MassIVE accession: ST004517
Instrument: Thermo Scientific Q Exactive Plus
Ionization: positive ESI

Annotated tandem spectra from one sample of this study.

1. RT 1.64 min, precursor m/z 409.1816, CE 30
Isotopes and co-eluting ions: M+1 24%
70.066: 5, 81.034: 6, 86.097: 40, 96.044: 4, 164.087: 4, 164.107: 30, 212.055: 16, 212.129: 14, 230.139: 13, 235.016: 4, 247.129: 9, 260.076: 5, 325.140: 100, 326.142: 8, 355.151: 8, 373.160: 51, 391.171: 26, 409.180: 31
Ion C16H29N2O10+, likely [M+H]+ of C16H28N2O10; structure open.
Ranked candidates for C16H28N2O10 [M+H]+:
- N-(1-deoxyfructos-1-yl)-isoleucyl-aspartate, CCC(C)C(NCC1(O)OCC(O)C(O)C1O)C(=O)NC(CC(=O)O)C(=O)O 0.24
- CC(C)CC(NCC(=O)C(O)C(O)C(O)CO)C(=O)NC(CC(=O)O)C(=O)O (in silico) 0.04
- none of these 0.72
Assigned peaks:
- 70.066: C4H8N+
- 81.034: C5H5O+
- 86.097: C5H12N+
- 96.044: C5H6NO+
- 164.107: C10H14NO+
- 212.055: C9H10NO5+
- 212.129: C11H18NO3+
- 230.139: C11H20NO4+
- 247.129: C10H19N2O5+
- 260.076: C10H14NO7+
- 325.140: C15H21N2O6+
- 355.151: C16H23N2O7+
- 373.160: C16H25N2O8+
- 391.171: C16H27N2O9+
- 409.180: precursor

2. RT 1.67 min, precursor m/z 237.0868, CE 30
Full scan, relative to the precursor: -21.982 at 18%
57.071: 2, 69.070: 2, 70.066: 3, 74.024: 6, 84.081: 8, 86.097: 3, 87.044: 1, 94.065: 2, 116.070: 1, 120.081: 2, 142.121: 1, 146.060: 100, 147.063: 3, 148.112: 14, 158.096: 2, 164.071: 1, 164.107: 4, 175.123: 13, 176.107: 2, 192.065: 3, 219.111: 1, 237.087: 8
Composition C11H13N2O4+; not identified further.
Assigned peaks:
- 74.024: C2H4NO2+
- 84.081: C5H10N+
- 146.060: C9H8NO+
- 237.087: precursor

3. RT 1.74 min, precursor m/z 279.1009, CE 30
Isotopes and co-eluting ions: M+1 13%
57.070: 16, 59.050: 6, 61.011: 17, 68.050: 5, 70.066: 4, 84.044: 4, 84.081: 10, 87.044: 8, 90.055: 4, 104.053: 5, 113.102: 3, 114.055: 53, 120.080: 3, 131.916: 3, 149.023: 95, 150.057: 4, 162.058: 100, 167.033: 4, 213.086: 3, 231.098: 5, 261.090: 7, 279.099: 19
Ion C10H19N2O5S+, likely [M+H]+ of C10H18N2O5S; structure open.
Assigned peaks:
- 57.070: C4H9+
- 59.050: C3H7O+
- 61.011: C2H5S+
- 68.050: C4H6N+
- 84.044: C4H6NO+
- 84.081: C5H10N+
- 87.044: C4H7O2+
- 90.055: C3H8NO2+
- 104.053: C4H10NS+
- 114.055: C5H8NO2+
- 149.023: C8H5O3+
- 162.058: C6H12NO2S+
- 167.033: C8H7O4+
- 231.098: C9H15N2O5+
- 261.090: C10H17N2O4S+
- 279.099: precursor

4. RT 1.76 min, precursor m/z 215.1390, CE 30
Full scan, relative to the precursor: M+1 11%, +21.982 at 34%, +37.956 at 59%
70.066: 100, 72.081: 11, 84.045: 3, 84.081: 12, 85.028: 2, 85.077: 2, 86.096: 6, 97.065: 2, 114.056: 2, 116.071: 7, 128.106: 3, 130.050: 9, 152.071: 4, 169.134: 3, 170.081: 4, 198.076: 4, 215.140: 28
C10H18N2O3, [M+H]+: H-Pro-Val-OH or an isomer (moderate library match). CC(C)C(NC(=O)C1CCCN1)C(=O)O.
Assigned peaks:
- 70.066: C4H8N+
- 72.081: C4H10N+
- 84.045: C4H6NO+
- 84.081: C5H10N+
- 86.096: C5H12N+
- 116.071: C5H10NO2+
- 169.134: C9H17N2O+
- 215.140: precursor

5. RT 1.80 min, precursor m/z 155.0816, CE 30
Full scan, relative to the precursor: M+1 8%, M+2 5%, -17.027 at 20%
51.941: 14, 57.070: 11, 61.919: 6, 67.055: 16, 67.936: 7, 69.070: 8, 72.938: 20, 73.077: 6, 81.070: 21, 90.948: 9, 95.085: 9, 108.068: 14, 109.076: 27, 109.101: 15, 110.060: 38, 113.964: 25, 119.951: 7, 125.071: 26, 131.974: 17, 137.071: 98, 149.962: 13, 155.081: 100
Composition C7H11N2O2+; not identified further.
Assigned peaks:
- 57.070: C4H9+
- 67.055: C5H7+
- 69.070: C5H9+
- 73.077: C3H9N2+
- 81.070: C6H9+
- 108.068: C6H8N2+•
- 109.076: C6H9N2+
- 110.060: C6H8NO+
- 125.071: C6H9N2O+
- 137.071: C7H9N2O+
- 155.081: precursor

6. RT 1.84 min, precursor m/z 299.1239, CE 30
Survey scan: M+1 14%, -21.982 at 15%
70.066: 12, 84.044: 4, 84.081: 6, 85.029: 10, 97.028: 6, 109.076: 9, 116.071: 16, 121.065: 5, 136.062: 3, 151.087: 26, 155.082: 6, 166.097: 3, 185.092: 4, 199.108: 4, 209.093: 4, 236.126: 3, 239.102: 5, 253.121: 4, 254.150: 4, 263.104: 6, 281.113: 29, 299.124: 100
Best ion formula, uncertain: C13H19N2O6+.
Assigned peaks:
- 70.066: C4H8N+
- 84.044: C4H6NO+
- 84.081: C5H10N+
- 85.029: C4H5O2+
- 97.028: C5H5O2+
- 109.076: C6H9N2+
- 116.071: C5H10NO2+
- 121.065: C8H9O+
- 151.087: C8H11N2O+
- 155.082: C7H11N2O2+
- 185.092: C8H13N2O3+
- 199.108: C9H15N2O3+
- 239.102: C11H15N2O4+
- 263.104: C13H15N2O4+
- 281.113: C13H17N2O5+
- 299.124: precursor

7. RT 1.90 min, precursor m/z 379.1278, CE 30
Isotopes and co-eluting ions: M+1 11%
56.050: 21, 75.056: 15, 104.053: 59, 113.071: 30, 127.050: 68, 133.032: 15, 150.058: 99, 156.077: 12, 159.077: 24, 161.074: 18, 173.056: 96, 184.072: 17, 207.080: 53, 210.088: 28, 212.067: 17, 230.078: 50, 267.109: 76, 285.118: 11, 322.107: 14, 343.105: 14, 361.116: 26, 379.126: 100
Ion C13H23N4O7S+, likely [M+H]+ of C13H22N4O7S; structure open. Class: Polypeptides.
Assigned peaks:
- 56.050: C3H6N+
- 75.056: C2H7N2O+
- 104.053: C4H10NS+
- 113.071: C5H9N2O+
- 127.050: C5H7N2O2+
- 133.032: C5H9O2S+
- 150.058: C5H12NO2S+
- 156.077: C6H10N3O2+
- 159.077: C6H11N2O3+
- 161.074: C6H13N2OS+
- 173.056: C6H9N2O4+
- 184.072: C7H10N3O3+
- 207.080: C7H15N2O3S+
- 210.088: C9H12N3O3+
- 212.067: C8H10N3O4+
- 230.078: C8H12N3O5+
- 267.109: C11H15N4O4+
- 285.118: C11H17N4O5+
- 322.107: C11H20N3O6S+
- 343.105: C13H19N4O5S+
- 361.116: C13H21N4O6S+
- 379.126: precursor

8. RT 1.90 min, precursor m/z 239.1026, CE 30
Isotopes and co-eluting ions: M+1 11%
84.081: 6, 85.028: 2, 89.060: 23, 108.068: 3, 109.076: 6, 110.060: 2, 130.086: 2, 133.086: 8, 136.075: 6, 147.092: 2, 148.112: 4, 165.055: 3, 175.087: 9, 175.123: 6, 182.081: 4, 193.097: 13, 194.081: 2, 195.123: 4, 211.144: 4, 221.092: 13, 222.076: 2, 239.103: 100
Ion C11H15N2O4+, likely [M+H]+ of C11H14N2O4; structure open. Class: Carboxylic acids and derivatives.
Assigned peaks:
- 84.081: C5H10N+
- 85.028: C4H5O2+
- 89.060: C4H9O2+
- 108.068: C6H8N2+•
- 109.076: C6H9N2+
- 110.060: C6H8NO+
- 130.086: C6H12NO2+
- 136.075: C8H10NO+
- 147.092: C9H11N2+
- 148.112: C10H14N+
- 165.055: C9H9O3+
- 175.087: C10H11N2O+
- 182.081: C9H12NO3+
- 193.097: C10H13N2O2+
- 194.081: C10H12NO3+
- 221.092: C11H13N2O3+
- 222.076: C11H12NO4+
- 239.103: precursor

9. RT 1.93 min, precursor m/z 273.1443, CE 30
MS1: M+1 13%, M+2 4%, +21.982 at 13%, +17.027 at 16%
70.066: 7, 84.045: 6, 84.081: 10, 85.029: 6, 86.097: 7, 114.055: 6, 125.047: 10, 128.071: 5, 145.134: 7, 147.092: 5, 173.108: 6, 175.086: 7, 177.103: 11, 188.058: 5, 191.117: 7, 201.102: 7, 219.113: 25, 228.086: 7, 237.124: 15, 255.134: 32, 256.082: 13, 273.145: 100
Best ion formula, uncertain: C12H21N2O5+.
Assigned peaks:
- 70.066: C4H8N+
- 84.045: C4H6NO+
- 84.081: C5H10N+
- 85.029: C4H5O2+
- 86.097: C5H12N+
- 114.055: C5H8NO2+
- 125.047: C6H7NO2+•
- 128.071: C6H10NO2+
- 145.134: C7H17N2O+
- 147.092: C9H11N2+
- 175.086: C10H11N2O+
- 177.103: C10H13N2O+
- 191.117: C11H15N2O+
- 201.102: C12H13N2O+
- 219.113: C12H15N2O2+
- 228.086: C10H14NO5+
- 237.124: C12H17N2O3+
- 255.134: C12H19N2O4+
- 273.145: precursor

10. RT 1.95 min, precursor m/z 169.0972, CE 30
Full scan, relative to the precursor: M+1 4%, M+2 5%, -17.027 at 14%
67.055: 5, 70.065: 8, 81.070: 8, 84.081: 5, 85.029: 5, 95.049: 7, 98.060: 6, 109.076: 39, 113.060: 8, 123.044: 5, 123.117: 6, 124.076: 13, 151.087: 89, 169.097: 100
Composition C8H13N2O2+; not identified further. Class: Azoles.
Assigned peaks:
- 67.055: C5H7+
- 70.065: C4H8N+
- 81.070: C6H9+
- 84.081: C5H10N+
- 85.029: C4H5O2+
- 95.049: C6H7O+
- 98.060: C5H8NO+
- 109.076: C6H9N2+
- 113.060: C6H9O2+
- 123.044: C7H7O2+
- 124.076: C7H10NO+
- 151.087: C8H11N2O+
- 169.097: precursor

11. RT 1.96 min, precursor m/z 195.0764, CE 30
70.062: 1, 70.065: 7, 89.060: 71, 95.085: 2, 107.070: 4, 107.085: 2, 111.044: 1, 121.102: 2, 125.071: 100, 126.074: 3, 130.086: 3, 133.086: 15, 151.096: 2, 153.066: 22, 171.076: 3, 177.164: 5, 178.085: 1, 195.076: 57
Composition C9H11N2O3+; not identified further.
Assigned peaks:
- 70.065: C4H8N+
- 125.071: C6H9N2O+
- 153.066: C7H9N2O2+
- 195.076: precursor

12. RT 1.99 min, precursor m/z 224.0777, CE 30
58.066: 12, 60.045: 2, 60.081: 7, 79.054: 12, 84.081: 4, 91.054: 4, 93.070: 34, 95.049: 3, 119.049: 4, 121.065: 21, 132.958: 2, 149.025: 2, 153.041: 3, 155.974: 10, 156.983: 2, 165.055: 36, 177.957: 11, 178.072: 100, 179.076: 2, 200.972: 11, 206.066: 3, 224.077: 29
Ion C8H10N5O3+, likely [M+H]+ of C8H9N5O3; structure open.
Ranked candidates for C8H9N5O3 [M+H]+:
- 2-[(6-oxo-1,7-dihydropurin-2-yl)amino]propanoic acid, CC(Nc1nc2nc[nH]c2c(=O)[nH]1)C(=O)O 0.49
- N2-Carboxyethyl-guanine, O=C(O)CCNc1nc2nc[nH]c2c(=O)[nH]1 0.08
- none of these 0.43
Assigned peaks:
- 84.081: C5H10N+
- 178.072: C7H8N5O+
- 224.077: precursor

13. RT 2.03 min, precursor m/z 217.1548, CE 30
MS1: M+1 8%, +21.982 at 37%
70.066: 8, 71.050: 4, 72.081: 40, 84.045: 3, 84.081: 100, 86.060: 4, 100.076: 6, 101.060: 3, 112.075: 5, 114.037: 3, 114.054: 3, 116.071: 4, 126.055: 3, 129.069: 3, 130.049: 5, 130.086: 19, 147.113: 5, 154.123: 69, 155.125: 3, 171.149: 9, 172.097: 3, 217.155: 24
Ion C10H21N2O3+, likely [M+H]+ of C10H20N2O3; structure open. Class: Carboxylic acids and derivatives.
Assigned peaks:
- 70.066: C4H8N+
- 72.081: C4H10N+
- 84.081: C5H10N+
- 100.076: C5H10NO+
- 112.075: C6H10NO+
- 116.071: C5H10NO2+
- 130.049: C5H8NO3+
- 130.086: C6H12NO2+
- 147.113: C6H15N2O2+
- 154.123: C9H16NO+
- 171.149: C9H19N2O+
- 217.155: precursor

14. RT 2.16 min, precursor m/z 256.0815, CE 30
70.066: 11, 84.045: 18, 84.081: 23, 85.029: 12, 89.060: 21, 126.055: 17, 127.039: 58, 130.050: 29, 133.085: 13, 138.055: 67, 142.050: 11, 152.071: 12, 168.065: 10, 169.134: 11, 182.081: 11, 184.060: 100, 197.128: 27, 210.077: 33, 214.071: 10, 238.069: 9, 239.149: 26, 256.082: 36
Composition C11H14NO6+; not identified further. Class: Carboxylic acids and derivatives.
Ranked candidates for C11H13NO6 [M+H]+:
- 2-[di(prop-2-enoyl)amino]pentanedioic acid, C=CC(=O)N(C(=O)C=C)C(CCC(=O)O)C(=O)O 0.22
- none of these 0.78
Assigned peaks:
- 70.066: C4H8N+
- 84.045: C4H6NO+
- 84.081: C5H10N+
- 85.029: C4H5O2+
- 89.060: C4H9O2+
- 126.055: C6H8NO2+
- 127.039: C6H7O3+
- 130.050: C5H8NO3+
- 138.055: C7H8NO2+
- 142.050: C6H8NO3+
- 152.071: C8H10NO2+
- 168.065: C8H10NO3+
- 182.081: C9H12NO3+
- 184.060: C8H10NO4+
- 210.077: C10H12NO4+
- 214.071: C9H12NO5+
- 256.082: precursor

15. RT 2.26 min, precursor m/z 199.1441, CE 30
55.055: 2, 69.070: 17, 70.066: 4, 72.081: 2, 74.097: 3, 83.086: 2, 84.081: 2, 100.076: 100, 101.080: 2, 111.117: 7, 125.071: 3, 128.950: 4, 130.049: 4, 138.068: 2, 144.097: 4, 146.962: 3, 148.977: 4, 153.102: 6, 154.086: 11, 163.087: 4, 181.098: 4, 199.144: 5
Composition C10H19N2O2+; not identified further.
Assigned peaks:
- 69.070: C5H9+
- 100.076: C5H10NO+
- 111.117: C8H15+
- 153.102: C8H13N2O+
- 154.086: C8H12NO2+
- 199.144: precursor

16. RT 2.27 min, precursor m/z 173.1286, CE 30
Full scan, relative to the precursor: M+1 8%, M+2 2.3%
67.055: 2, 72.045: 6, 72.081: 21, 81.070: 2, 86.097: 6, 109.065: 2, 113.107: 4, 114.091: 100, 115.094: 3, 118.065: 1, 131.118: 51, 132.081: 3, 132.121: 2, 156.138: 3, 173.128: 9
Neutral formula C8H16N2O2 ([M+H]+); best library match N-(4-acetamidobutyl)acetamide, SMILES CC(=O)NCCCCNC(C)=O. Compound class: Organic acids and derivatives > Carboxylic acids and derivatives.
Assigned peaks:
- 72.045: C3H6NO+
- 72.081: C4H10N+
- 86.097: C5H12N+
- 113.107: C6H13N2+
- 114.091: C6H12NO+
- 131.118: C6H15N2O+
- 173.128: precursor

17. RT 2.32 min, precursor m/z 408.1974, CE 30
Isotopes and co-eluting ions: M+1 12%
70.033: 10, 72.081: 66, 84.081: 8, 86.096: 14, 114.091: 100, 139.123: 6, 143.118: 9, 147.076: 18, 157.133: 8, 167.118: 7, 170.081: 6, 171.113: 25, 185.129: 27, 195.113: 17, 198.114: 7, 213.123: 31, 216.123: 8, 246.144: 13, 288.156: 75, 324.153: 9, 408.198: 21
Ion C16H30N3O9+, likely [M+H]+ of C16H29N3O9; structure open.
Assigned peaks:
- 72.081: C4H10N+
- 84.081: C5H10N+
- 86.096: C5H12N+
- 114.091: C6H12NO+
- 139.123: C8H15N2+
- 143.118: C7H15N2O+
- 147.076: C5H11N2O3+
- 157.133: C8H17N2O+
- 167.118: C9H15N2O+
- 170.081: C8H12NO3+
- 171.113: C8H15N2O2+
- 185.129: C9H17N2O2+
- 195.113: C10H15N2O2+
- 213.123: C10H17N2O3+
- 216.123: C10H18NO4+
- 246.144: C10H20N3O4+
- 288.156: C12H22N3O5+
- 408.198: precursor

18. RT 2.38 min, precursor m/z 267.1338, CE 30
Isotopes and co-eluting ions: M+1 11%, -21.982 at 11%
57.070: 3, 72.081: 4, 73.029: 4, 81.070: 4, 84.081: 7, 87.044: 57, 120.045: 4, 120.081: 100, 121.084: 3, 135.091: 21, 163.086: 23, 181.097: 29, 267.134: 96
Best ion formula, uncertain: C13H19N2O4+.
Assigned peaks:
- 81.070: C6H9+
- 84.081: C5H10N+
- 87.044: C4H7O2+
- 120.081: C8H10N+
- 135.091: C8H11N2+
- 163.086: C9H11N2O+
- 181.097: C9H13N2O2+
- 267.134: precursor

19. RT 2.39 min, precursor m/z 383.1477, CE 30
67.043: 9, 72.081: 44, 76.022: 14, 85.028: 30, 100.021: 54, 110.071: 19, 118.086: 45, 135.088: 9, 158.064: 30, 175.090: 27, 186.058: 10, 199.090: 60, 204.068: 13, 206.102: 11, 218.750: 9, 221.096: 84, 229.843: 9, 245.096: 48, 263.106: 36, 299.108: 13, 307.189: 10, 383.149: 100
Ion C14H27N2O8S+, likely [M+H]+ of C14H26N2O8S; structure open. Class: Carboxylic acids and derivatives.
Ranked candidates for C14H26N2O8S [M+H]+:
- CC(C)C(NC(=O)C(CS)NC1OC(CO)C(O)C(O)C1O)C(=O)O (in silico) 0.06
- CC(C)C(NC(=O)C(N)CSC1OC(CO)C(O)C(O)C1O)C(=O)O (in silico) 0.05
- none of these 0.89
Assigned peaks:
- 72.081: C4H10N+
- 76.022: C2H6NS+
- 85.028: C4H5O2+
- 100.021: C4H6NS+
- 118.086: C5H12NO2+
- 158.064: C7H12NOS+
- 175.090: C7H15N2OS+
- 186.058: C8H12NO2S+
- 199.090: C9H15N2OS+
- 206.102: C8H16NO5+
- 221.096: C8H17N2O3S+
- 245.096: C10H17N2O3S+
- 263.106: C10H19N2O4S+
- 383.149: precursor

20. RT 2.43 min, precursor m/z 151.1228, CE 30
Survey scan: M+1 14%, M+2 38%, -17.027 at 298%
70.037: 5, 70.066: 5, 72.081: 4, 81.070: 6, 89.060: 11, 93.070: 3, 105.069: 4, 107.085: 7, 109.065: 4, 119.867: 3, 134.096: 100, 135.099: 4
Composition C9H15N2+; not identified further.
Assigned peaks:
- 70.066: C4H8N+
- 81.070: C6H9+
- 105.069: C8H9+
- 107.085: C8H11+
- 134.096: C9H12N+

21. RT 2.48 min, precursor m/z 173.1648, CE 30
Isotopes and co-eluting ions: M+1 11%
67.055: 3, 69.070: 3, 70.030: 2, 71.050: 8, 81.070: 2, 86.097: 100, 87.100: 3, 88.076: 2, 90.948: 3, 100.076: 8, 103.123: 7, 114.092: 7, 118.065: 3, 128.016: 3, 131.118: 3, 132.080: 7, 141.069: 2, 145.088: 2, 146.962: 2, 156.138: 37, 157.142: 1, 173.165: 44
Ion C9H21N2O+, likely [M+H]+ of C9H20N2O; structure open. Class: Carboximidic acids and derivatives.
Ranked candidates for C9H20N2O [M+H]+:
- N-(5-aminopentyl)butanamide, CCCC(=O)NCCCCCN (in silico) 0.11
- N-(5-aminopentyl)-2-methylpropanamide, CC(C)C(=O)NCCCCCN 0.05
- none of these 0.84
Assigned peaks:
- 71.050: C4H7O+
- 86.097: C5H12N+
- 100.076: C5H10NO+
- 103.123: C5H15N2+
- 114.092: C6H12NO+
- 156.138: C9H18NO+
- 173.165: precursor

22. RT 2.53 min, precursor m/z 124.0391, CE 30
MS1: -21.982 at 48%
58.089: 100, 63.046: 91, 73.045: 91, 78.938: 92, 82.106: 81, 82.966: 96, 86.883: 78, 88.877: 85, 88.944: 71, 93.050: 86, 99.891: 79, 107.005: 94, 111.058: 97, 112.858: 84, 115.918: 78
No confident match or formula.

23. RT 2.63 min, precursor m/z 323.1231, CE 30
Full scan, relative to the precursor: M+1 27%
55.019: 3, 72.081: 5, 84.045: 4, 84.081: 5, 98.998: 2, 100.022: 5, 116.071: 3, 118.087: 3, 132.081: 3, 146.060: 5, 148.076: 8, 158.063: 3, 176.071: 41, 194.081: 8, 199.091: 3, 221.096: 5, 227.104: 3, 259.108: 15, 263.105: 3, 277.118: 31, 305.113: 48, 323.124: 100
Composition C15H19N2O6+; not identified further. Class: Carboxylic acids and derivatives.
Assigned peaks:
- 55.019: C3H3O+
- 72.081: C4H10N+
- 84.045: C4H6NO+
- 84.081: C5H10N+
- 116.071: C5H10NO2+
- 118.087: C5H12NO2+
- 132.081: C9H10N+
- 146.060: C9H8NO+
- 148.076: C9H10NO+
- 176.071: C10H10NO2+
- 194.081: C10H12NO3+
- 259.108: C14H15N2O3+
- 277.118: C14H17N2O4+
- 305.113: C15H17N2O5+
- 323.124: precursor

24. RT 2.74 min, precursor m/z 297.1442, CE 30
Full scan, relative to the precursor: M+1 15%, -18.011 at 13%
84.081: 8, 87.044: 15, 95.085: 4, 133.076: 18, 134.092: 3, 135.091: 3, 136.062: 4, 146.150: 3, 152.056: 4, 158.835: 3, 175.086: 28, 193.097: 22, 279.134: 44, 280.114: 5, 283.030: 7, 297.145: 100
Best ion formula, uncertain: C14H21N2O5+.
Assigned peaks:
- 84.081: C5H10N+
- 87.044: C4H7O2+
- 95.085: C7H11+
- 133.076: C8H9N2+
- 135.091: C8H11N2+
- 152.056: C4H10NO5+
- 175.086: C10H11N2O+
- 193.097: C10H13N2O2+
- 279.134: C14H19N2O4+
- 297.145: precursor

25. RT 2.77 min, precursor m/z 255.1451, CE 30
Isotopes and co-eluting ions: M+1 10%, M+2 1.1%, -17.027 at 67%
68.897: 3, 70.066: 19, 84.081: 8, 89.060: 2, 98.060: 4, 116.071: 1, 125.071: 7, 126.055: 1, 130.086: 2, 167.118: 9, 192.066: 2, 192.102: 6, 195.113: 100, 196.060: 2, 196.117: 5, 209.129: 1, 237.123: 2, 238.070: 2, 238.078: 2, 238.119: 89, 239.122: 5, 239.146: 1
Composition C11H19N4O3+; not identified further.
Assigned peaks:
- 70.066: C4H8N+
- 84.081: C5H10N+
- 125.071: C6H9N2O+
- 167.118: C9H15N2O+
- 195.113: C10H15N2O2+
- 238.119: C11H16N3O3+
